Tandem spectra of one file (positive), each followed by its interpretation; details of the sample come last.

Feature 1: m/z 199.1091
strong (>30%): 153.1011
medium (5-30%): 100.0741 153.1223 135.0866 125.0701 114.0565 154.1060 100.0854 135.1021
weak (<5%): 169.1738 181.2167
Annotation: Ion C9H15N2O3+, likely [M+H]+ of C9H14N2O3; structure open. (p = 0.91). Observed at 0.6 min.
Fragment ions: 125.0701 C6H9N2O+ (C3H6O2 lost); 153.1011 C8H13N2O+ (CH2O2 lost)

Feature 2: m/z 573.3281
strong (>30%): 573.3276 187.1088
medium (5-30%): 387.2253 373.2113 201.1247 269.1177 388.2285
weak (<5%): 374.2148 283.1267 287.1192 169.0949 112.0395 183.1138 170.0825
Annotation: C25H44N6O9, [M+H]+: 1,11,21-trihydroxy-1,6,11,16,21,26-hexazacyclohentriacontane-2,5,12,15,22,25-hexone or an isomer (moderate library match). O=C1CCC(=O)N(O)CCCCCNC(=O)CCC(=O)N(O)CCCCNC(=O)CCC(=O)N(O)CCCCN1. Class: Phenylpropanoids and polyketides / Macrolactams. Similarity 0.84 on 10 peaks. Observed at 1.7 min.
Fragment ions: 183.1138 C9H15N2O2+; 187.1088 C8H15N2O3+; 201.1247 C12H15N3+•; 269.1177 C17H17O3+; 373.2113 C18H31NO7+•; 573.3276 C25H45N6O9+ (precursor)

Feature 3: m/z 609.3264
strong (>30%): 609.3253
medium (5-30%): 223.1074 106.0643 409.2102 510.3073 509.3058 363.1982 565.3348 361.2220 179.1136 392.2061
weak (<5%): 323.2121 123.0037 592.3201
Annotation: desmethylenylnocardamine, O=C1CCC(=O)N(O)CCCCCNC(=O)CCC(=O)N(O)CCCCNC(=O)CCC(=O)N(O)CCCCCN1; C26H46N6O9, [M+Na]+. No standard was run. Class: Macrolactams. (p = 0.97). Observed at 1.8 min.
Chance of each structure for C26H46N6O9 [M+Na]+: desmethylenylnocardamine, O=C1CCC(=O)N(O)CCCCCNC(=O)CCC(=O)N(O)CCCCNC(=O)CCC(=O)N(O)CCCCCN1 (97%); other (3%)
Fragment ions: 106.0643 C7H8N+; 179.1136 C5H15N4O3+; 323.2121 C21H27N2O+; 510.3073 C25H42N4O7+•; 565.3348 C25H46N6NaO7+ (CO2 lost); 592.3201 C26H45N6NaO8+•; 609.3253 C26H46N6NaO9+ (precursor)

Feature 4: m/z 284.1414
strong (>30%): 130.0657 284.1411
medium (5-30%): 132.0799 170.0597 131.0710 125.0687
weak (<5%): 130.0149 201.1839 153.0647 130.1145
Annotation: Putatively cyclo(L-Trp-L-Pro) (C16H17N3O2, [M+H]+): O=C1NC(Cc2c[nH]c3ccccc23)C(=O)N2CCCC12. Class: Organic acids and derivatives > Carboxylic acids and derivatives. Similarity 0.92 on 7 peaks. Observed at 2.1 min.
Fragment ions: 130.0657 C9H8N+ indolylmethyl (quinolinium); 132.0799 C9H10N+ from *Cc1c[nH]c2ccccc12; 153.0647 C7H9N2O2+ from *C1NC(=O)C2CCCN2C1=O; 170.0597 C11H8NO+; 284.1411 C16H18N3O2+ (precursor)

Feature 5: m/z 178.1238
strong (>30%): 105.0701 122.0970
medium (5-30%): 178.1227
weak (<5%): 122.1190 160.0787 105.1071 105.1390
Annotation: Ion C11H16NO+, likely [M+H]+ of C11H15NO; structure open. (p = 0.95). Observed at 2.5 min.
Chance of each structure for C11H15NO [M+H]+: N-Phenethylpropionamide, CCC(=O)NCCc1ccccc1 (12%); other (88%)
Fragment ions: 105.0701 C8H9+ (C3H7NO lost); 122.0970 C8H12N+ (C3H4O lost); 178.1227 C11H16NO+ (precursor)

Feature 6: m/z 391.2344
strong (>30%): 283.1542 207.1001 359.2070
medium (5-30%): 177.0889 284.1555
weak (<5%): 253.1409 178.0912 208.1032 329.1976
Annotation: Hexa(methoxymethyl)melamine, COCN(COC)c1nc(N(COC)COC)nc(N(COC)COC)n1; C15H30N6O6, [M+H]+. No standard was run. Class: Organonitrogen compounds. (p = 0.95). Observed at 2.8 min.
Chance of each structure for C15H30N6O6 [M+H]+: Hexa(methoxymethyl)melamine, COCN(COC)c1nc(N(COC)COC)nc(N(COC)COC)n1 (95%); other (5%)
Fragment ions: 177.0889 C7H9N6+; 283.1542 C13H21N3O4+•

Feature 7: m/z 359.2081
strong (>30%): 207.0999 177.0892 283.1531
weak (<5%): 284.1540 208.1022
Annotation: Composition C14H27N6O5+; not identified further. Class: Organonitrogen compounds. (p = 0.97). Observed at 2.8 min.
Chance of each structure for C14H28N6O6 [M+H-H2O]+: COCN(CO)c1nc(N(COC)COC)nc(N(COC)COC)n1 (30%); other (70%)
Fragment ions: 283.1531 C13H21N3O4+•

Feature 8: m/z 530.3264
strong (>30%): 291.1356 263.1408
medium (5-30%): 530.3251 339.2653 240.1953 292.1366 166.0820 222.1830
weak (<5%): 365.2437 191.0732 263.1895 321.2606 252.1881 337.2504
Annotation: Formula only (level 4): C23H44N7O5P, [M+H]+. Observed at 4.5 min.

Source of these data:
Sample origin: Salinispora oceanensis
Acquired on: 6520 Quadrupole Time-of-Flight LC/MS
Strain: CNY_673
Extract: ethyl acetate
Medium: A1 medium
Setting: isolation site: Madeira Islands
Time: day 7
Study: Salinispora chemotyping project
